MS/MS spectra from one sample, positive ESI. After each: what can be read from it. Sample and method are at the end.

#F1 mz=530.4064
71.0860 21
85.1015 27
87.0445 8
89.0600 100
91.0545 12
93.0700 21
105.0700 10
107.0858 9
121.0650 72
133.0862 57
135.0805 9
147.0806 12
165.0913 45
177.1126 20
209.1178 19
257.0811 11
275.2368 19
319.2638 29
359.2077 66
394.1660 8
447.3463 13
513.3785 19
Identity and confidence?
C29H56NO7+; most likely C29H52O7 as [M+NH4]+. No structure assigned. Eluted at 13.6 min.
Peak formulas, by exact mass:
- 513.3785 C29H53O7+ (loss of NH3)
- 447.3463 C28H47O4+ (loss of CH9NO3)
- 359.2077 C18H31O7+
- 275.2368 C19H31O+
- 209.1178 C12H17O3+
- 165.0913 C10H13O2+
- 147.0806 C10H11O+
- 135.0805 C9H11O+
- 121.0650 C8H9O+
- 107.0858 C8H11+
- 105.0700 C8H9+
- 93.0700 C7H9+
- 91.0545 C7H7+
- 87.0445 C4H7O2+
- 85.1015 C6H13+
- 71.0860 C5H11+

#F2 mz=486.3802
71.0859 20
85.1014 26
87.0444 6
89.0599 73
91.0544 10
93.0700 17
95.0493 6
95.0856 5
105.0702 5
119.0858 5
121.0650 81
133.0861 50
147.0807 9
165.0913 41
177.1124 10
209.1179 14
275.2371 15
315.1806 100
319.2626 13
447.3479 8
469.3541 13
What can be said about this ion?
C27H52NO6+; most likely C27H48O6 as [M+NH4]+. No structure assigned. Eluted at 13.6 min.
Peak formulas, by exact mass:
- 469.3541 C27H49O6+ (loss of NH3)
- 315.1806 C16H27O6+
- 209.1179 C12H17O3+
- 165.0913 C10H13O2+
- 147.0807 C10H11O+
- 121.0650 C8H9O+
- 119.0858 C9H11+
- 105.0702 C8H9+
- 95.0856 C7H11+
- 95.0493 C6H7O+
- 93.0700 C7H9+
- 91.0544 C7H7+
- 87.0444 C4H7O2+
- 85.1014 C6H13+
- 71.0859 C5H11+

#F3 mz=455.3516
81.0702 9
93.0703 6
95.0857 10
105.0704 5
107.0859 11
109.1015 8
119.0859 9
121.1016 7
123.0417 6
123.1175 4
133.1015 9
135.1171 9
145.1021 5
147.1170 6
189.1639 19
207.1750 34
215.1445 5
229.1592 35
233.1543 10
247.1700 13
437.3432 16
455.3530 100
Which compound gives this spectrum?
Ion formula C30H47O3+; adduct and structure open. Eluted at 13.7 min.
Peak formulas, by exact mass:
- 455.3530 C30H47O3+ precursor
- 437.3432 C30H45O2+ (loss of H2O)
- 247.1700 C16H23O2+
- 233.1543 C15H21O2+
- 229.1592 C16H21O+
- 215.1445 C15H19O+
- 207.1750 C14H23O+
- 189.1639 C14H21+
- 147.1170 C11H15+
- 145.1021 C11H13+
- 135.1171 C10H15+
- 133.1015 C10H13+
- 123.1175 C9H15+
- 121.1016 C9H13+
- 119.0859 C9H11+
- 109.1015 C8H13+
- 107.0859 C8H11+
- 105.0704 C8H9+
- 95.0857 C7H11+
- 93.0703 C7H9+
- 81.0702 C6H9+

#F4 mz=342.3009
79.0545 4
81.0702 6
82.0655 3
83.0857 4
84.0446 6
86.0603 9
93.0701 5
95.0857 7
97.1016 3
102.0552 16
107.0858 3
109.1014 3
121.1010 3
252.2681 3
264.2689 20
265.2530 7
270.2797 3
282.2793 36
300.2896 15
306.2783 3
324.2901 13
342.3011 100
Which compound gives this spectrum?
Ion formula C20H40NO3+; adduct and structure open. Eluted at 13.9 min.
Peak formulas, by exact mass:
- 342.3011 C20H40NO3+ precursor
- 324.2901 C20H38NO2+ (loss of H2O)
- 306.2783 C20H36NO+ (loss of 2 H2O)
- 300.2896 C18H38NO2+ (loss of C2H2O)
- 282.2793 C18H36NO+ (loss of C2H4O2)
- 270.2797 C17H36NO+ (loss of C3H4O2)
- 265.2530 C18H33O+ (loss of C2H7NO2)
- 264.2689 C18H34N+ (loss of C2H6O3)
- 252.2681 C17H34N+ (loss of C3H6O3)
- 121.1010 C9H13+
- 109.1014 C8H13+
- 107.0858 C8H11+
- 102.0552 C4H8NO2+
- 97.1016 C7H13+
- 95.0857 C7H11+
- 93.0701 C7H9+
- 86.0603 C4H8NO+
- 84.0446 C4H6NO+
- 83.0857 C6H11+
- 82.0655 C5H8N+
- 81.0702 C6H9+
- 79.0545 C6H7+

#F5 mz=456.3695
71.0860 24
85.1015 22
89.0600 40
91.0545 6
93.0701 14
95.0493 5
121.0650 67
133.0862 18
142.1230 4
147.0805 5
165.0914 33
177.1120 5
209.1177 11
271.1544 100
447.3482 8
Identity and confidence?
C26H50NO5+; most likely C26H46O5 as [M+NH4]+. No structure assigned. Eluted at 13.9 min.
Peak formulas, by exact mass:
- 271.1544 C14H23O5+
- 209.1177 C12H17O3+
- 165.0914 C10H13O2+
- 147.0805 C10H11O+
- 121.0650 C8H9O+
- 95.0493 C6H7O+
- 93.0701 C7H9+
- 91.0545 C7H7+
- 85.1015 C6H13+
- 71.0860 C5H11+

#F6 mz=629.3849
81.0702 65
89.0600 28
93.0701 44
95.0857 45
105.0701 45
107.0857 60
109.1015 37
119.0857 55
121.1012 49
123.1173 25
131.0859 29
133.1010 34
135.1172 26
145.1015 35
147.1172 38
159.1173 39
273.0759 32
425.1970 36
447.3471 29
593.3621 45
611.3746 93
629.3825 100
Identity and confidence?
Best ion formula, uncertain: C40H53O6+. This ion alone may not settle the call. Eluted at 14.0 min.
Peak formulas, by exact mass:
- 629.3825 C40H53O6+ precursor
- 611.3746 C40H51O5+ (loss of H2O)
- 593.3621 C40H49O4+ (loss of 2 H2O)
- 447.3471 C28H47O4+
- 425.1970 C25H29O6+
- 273.0759 C15H13O5+
- 159.1173 C12H15+
- 147.1172 C11H15+
- 145.1015 C11H13+
- 135.1172 C10H15+
- 133.1010 C10H13+
- 131.0859 C10H11+
- 123.1173 C9H15+
- 121.1012 C9H13+
- 119.0857 C9H11+
- 109.1015 C8H13+
- 107.0857 C8H11+
- 105.0701 C8H9+
- 95.0857 C7H11+
- 93.0701 C7H9+
- 81.0702 C6H9+

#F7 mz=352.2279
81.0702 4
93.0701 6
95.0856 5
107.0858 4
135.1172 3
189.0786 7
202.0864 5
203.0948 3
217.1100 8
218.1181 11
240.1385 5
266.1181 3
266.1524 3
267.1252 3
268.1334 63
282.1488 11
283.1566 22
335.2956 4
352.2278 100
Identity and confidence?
C23H30NO2+; most likely C23H29NO2 as [M+H]+. No structure assigned. Eluted at 14.2 min.
Peak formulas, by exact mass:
- 352.2278 C23H30NO2+ precursor
- 283.1566 C18H21NO2+•
- 282.1488 C18H20NO2+ (loss of C5H10)
- 268.1334 C17H18NO2+ (loss of C6H12)
- 266.1181 C17H16NO2+ (loss of C6H14)
- 240.1385 C16H18NO+
- 218.1181 C13H16NO2+
- 217.1100 C13H15NO2+•
- 202.0864 C12H12NO2+
- 189.0786 C11H11NO2+•
- 135.1172 C10H15+
- 107.0858 C8H11+
- 95.0856 C7H11+
- 93.0701 C7H9+
- 81.0702 C6H9+

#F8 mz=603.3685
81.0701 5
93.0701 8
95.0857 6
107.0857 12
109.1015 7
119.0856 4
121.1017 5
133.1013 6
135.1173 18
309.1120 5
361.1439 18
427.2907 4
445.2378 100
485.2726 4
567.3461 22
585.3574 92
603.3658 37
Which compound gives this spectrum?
Ion formula C38H51O6+; adduct and structure open. Eluted at 14.4 min.
Peak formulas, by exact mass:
- 603.3658 C38H51O6+ precursor
- 585.3574 C38H49O5+ (loss of H2O)
- 567.3461 C38H47O4+ (loss of 2 H2O)
- 445.2378 C29H33O4+
- 361.1439 C23H21O4+
- 309.1120 C19H17O4+
- 135.1173 C10H15+
- 133.1013 C10H13+
- 121.1017 C9H13+
- 119.0856 C9H11+
- 109.1015 C8H13+
- 107.0857 C8H11+
- 95.0857 C7H11+
- 93.0701 C7H9+
- 81.0701 C6H9+

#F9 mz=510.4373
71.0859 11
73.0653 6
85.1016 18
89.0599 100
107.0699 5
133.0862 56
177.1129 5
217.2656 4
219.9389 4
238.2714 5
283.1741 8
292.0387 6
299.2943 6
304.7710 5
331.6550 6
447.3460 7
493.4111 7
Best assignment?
C27H60NO7+; most likely C27H56O7 as [M+NH4]+. No structure assigned. Likely class: Organooxygen compounds. Eluted at 14.7 min.
Peak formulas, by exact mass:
- 493.4111 C27H57O7+ (loss of NH3)
- 107.0699 C4H11O3+
- 85.1016 C6H13+
- 73.0653 C4H9O+
- 71.0859 C5H11+
Candidates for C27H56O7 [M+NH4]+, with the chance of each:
- CCCCCCCCCCCCCCCOCCOCCOCCOCCOCCOCCO: 50%
- other: 50%

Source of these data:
Source given for the study: Solanum lycopersicum
Instrument: Q Exactive
Run details: material: soil; method: Scherzo column, positive ESI, Q Exactive; extract: methanol-water (1:1)
Data set: Tomato Endophyte Positive Mode
Repository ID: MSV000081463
